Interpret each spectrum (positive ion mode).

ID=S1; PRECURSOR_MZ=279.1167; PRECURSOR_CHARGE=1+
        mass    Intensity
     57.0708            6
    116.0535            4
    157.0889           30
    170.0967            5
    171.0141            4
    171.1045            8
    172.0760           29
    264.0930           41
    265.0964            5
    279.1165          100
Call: C14H19N2O2S+; most likely C14H18N2O2S as [M+H]+. No structure assigned. Class: Naphthalenes. Retention time: 27.7 min.
Chance of each structure for C14H18N2O2S [M+H]+: 0.21 5-(dimethylamino)-N,N-dimethylnaphthalene-1-sulfonamide, CN(C)c1cccc2c(S(=O)(=O)N(C)C)cccc12 | 0.17 5-(dimethylamino)-N-ethylnaphthalene-1-sulfonamide, CCNS(=O)(=O)c1cccc2c(N(C)C)cccc12 | 0.62 not listed
Peaks: 57.0708 = C4H9+ | 116.0535 = C5H10NS+ | 157.0889 = C11H11N+• | 172.0760 = C11H10NO+ | 264.0930 = C13H16N2O2S+• | 279.1165 = precursor

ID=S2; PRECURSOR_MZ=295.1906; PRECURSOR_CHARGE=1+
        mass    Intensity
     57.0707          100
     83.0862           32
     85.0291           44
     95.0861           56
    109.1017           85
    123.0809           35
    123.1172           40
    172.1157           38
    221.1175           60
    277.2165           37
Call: The ion is C17H27O4+. Retention time: 27.9 min.
Peaks: 57.0707 = C4H9+ | 83.0862 = C6H11+ | 85.0291 = C4H5O2+ | 95.0861 = C7H11+ | 109.1017 = C8H13+ | 123.0809 = C8H11O+ | 123.1172 = C9H15+ | 221.1175 = C13H17O3+ (C4H10O lost)

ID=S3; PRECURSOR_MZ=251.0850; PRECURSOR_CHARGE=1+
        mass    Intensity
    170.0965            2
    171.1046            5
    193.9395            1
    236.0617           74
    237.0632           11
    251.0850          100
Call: [M+H]+ of C12H14N2O2S: Dansylamide, CN(C)c1cccc2c(S(N)(=O)=O)cccc12, or an isomer much like it. Class: Naphthalenes. Retention time: 28.1 min.
Chance of each structure for C12H14N2O2S [M+H]+: 0.48 Dansylamide, CN(C)c1cccc2c(S(N)(=O)=O)cccc12 | 0.52 not listed
Peaks: 236.0617 = C11H12N2O2S+• | 251.0850 = precursor

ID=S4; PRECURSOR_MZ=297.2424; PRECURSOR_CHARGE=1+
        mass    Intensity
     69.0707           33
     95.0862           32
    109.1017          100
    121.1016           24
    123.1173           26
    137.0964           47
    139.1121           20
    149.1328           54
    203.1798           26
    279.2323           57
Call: The ion is C18H33O3+. Retention time: 28.4 min.
Peaks: 69.0707 = C5H9+ | 95.0862 = C7H11+ | 109.1017 = C8H13+ | 121.1016 = C9H13+ | 123.1173 = C9H15+ | 137.0964 = C9H13O+ | 139.1121 = C9H15O+ | 149.1328 = C11H17+ | 203.1798 = C15H23+ (C3H10O3 lost) | 279.2323 = C18H31O2+ (H2O lost)

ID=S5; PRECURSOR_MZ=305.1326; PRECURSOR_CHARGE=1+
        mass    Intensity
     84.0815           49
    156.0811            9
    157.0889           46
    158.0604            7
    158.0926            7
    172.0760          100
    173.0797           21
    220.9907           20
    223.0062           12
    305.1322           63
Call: C16H21N2O2S+; most likely C16H20N2O2S as [M+H]+. No structure assigned. Retention time: 28.4 min.
Peaks: 84.0815 = C5H10N+ | 156.0811 = C11H10N+ | 157.0889 = C11H11N+• | 158.0604 = C10H8NO+ | 172.0760 = C11H10NO+ | 305.1322 = precursor

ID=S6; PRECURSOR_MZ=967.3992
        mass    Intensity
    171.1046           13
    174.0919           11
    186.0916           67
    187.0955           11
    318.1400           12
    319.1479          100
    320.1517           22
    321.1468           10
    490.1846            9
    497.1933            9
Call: Unassigned. Retention time: 28.6 min.

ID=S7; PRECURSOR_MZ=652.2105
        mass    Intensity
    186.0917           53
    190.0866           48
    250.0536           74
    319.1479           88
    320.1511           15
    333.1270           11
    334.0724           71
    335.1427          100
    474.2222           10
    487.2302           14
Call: No confident match or formula. Retention time: 28.7 min.

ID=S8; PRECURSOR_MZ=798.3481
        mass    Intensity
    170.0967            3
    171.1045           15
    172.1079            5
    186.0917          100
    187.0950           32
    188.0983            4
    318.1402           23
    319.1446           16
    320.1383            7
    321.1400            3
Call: Unknown. Retention time: 28.7 min.

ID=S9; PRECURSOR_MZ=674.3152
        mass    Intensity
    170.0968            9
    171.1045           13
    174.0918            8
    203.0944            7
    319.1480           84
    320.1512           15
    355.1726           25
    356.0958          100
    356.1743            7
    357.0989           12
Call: Unknown. Retention time: 28.8 min.

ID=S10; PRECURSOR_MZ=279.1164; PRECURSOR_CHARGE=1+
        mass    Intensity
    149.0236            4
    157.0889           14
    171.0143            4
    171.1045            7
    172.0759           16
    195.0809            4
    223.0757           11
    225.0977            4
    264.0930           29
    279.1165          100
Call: C14H19N2O2S+; most likely C14H18N2O2S as [M+H]+. No structure assigned. Class: Naphthalenes. Retention time: 28.8 min.
Chance of each structure for C14H18N2O2S [M+H]+: 0.21 5-(dimethylamino)-N,N-dimethylnaphthalene-1-sulfonamide, CN(C)c1cccc2c(S(=O)(=O)N(C)C)cccc12 | 0.17 5-(dimethylamino)-N-ethylnaphthalene-1-sulfonamide, CCNS(=O)(=O)c1cccc2c(N(C)C)cccc12 | 0.62 not listed
Peaks: 157.0889 = C11H11N+• | 172.0759 = C11H10NO+ | 195.0809 = C14H11O+ (H8N2OS lost) | 264.0930 = C13H16N2O2S+• | 279.1165 = precursor

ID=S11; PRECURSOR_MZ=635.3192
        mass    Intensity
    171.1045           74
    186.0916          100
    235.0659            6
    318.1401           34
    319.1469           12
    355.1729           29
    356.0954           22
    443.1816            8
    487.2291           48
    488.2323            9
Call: No confident match or formula. Retention time: 28.8 min.

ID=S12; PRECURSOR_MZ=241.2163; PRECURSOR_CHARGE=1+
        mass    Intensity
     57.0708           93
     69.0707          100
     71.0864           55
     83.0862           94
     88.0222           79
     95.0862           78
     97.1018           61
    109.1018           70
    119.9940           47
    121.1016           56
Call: The ion is C15H29O2+. Retention time: 28.9 min.
Peaks: 57.0708 = C4H9+ | 69.0707 = C5H9+ | 71.0864 = C5H11+ | 83.0862 = C6H11+ | 95.0862 = C7H11+ | 97.1018 = C7H13+ | 109.1018 = C8H13+ | 121.1016 = C9H13+

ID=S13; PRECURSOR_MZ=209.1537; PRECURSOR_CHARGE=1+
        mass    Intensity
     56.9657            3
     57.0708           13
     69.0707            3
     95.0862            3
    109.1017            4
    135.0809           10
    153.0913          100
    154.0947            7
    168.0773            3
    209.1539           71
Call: The ion is C13H21O2+. Retention time: 28.9 min.
Peaks: 57.0708 = C4H9+ | 109.1017 = C8H13+ | 135.0809 = C9H11O+ (C4H10O lost) | 153.0913 = C9H13O2+ (C4H8 lost) | 209.1539 = precursor

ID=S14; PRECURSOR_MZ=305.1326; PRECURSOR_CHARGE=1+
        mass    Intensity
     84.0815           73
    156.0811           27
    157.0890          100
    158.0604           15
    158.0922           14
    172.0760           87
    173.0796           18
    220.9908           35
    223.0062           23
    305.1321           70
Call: C16H21N2O2S+; most likely C16H20N2O2S as [M+H]+. No structure assigned. Retention time: 28.9 min.
Peaks: 84.0815 = C5H10N+ | 156.0811 = C11H10N+ | 157.0890 = C11H11N+• | 158.0604 = C10H8NO+ | 172.0760 = C11H10NO+ | 305.1321 = precursor

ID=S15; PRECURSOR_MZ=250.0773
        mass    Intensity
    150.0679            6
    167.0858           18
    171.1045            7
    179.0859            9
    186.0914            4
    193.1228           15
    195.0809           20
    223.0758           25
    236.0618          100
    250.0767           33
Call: Unknown. Retention time: 29.0 min.

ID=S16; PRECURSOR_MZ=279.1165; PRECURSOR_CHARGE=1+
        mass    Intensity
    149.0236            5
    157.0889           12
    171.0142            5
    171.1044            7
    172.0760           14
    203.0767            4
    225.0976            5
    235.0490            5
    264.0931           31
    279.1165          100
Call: C14H19N2O2S+; most likely C14H18N2O2S as [M+H]+. No structure assigned. Class: Naphthalenes. Retention time: 29.4 min.
Chance of each structure for C14H18N2O2S [M+H]+: 0.21 5-(dimethylamino)-N,N-dimethylnaphthalene-1-sulfonamide, CN(C)c1cccc2c(S(=O)(=O)N(C)C)cccc12 | 0.17 5-(dimethylamino)-N-ethylnaphthalene-1-sulfonamide, CCNS(=O)(=O)c1cccc2c(N(C)C)cccc12 | 0.62 not listed
Peaks: 157.0889 = C11H11N+• | 172.0760 = C11H10NO+ | 203.0767 = C12H13NS+• | 264.0931 = C13H16N2O2S+• | 279.1165 = precursor

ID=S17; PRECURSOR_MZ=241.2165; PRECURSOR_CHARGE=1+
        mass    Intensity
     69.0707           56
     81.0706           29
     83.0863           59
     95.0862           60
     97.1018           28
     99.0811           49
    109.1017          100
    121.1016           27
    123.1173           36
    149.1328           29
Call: The ion is C15H29O2+. Retention time: 29.4 min.
Peaks: 69.0707 = C5H9+ | 81.0706 = C6H9+ | 83.0863 = C6H11+ | 95.0862 = C7H11+ | 97.1018 = C7H13+ | 99.0811 = C6H11O+ | 109.1017 = C8H13+ | 121.1016 = C9H13+ | 123.1173 = C9H15+

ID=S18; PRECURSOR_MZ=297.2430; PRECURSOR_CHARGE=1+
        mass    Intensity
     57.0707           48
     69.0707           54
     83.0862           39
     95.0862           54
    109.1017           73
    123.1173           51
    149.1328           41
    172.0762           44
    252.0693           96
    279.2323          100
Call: The ion is C18H33O3+. Retention time: 29.4 min.
Peaks: 57.0707 = C4H9+ | 69.0707 = C5H9+ | 83.0862 = C6H11+ | 95.0862 = C7H11+ | 109.1017 = C8H13+ | 123.1173 = C9H15+ | 149.1328 = C11H17+ | 279.2323 = C18H31O2+ (H2O lost)

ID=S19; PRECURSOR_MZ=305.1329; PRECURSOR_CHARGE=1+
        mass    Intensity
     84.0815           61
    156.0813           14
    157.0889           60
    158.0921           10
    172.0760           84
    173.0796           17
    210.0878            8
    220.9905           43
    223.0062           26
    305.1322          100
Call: C16H21N2O2S+; most likely C16H20N2O2S as [M+H]+. No structure assigned. Retention time: 29.5 min.
Peaks: 84.0815 = C5H10N+ | 156.0813 = C11H10N+ | 157.0889 = C11H11N+• | 172.0760 = C11H10NO+ | 305.1322 = precursor

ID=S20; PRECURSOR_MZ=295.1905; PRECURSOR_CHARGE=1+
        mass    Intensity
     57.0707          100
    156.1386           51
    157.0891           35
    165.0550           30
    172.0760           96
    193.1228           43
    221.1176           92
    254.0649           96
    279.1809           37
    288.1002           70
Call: The ion is C17H27O4+. Retention time: 29.5 min.
Chance of each structure for C17H26O4 [M+H]+: 0.09 Embelin, CCCCCCCCCCCC1=C(O)C(=O)C=C(O)C1=O | 0.08 CC(C)(C)C1=CC(O)(CCC(=O)O)C=C(C(C)(C)C)C1=O | 0.83 not listed
Peaks: 57.0707 = C4H9+ | 165.0550 = C9H9O3+ | 193.1228 = C12H17O2+ | 221.1176 = C13H17O3+ (C4H10O lost)

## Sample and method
Source given for the study: environmental samples
This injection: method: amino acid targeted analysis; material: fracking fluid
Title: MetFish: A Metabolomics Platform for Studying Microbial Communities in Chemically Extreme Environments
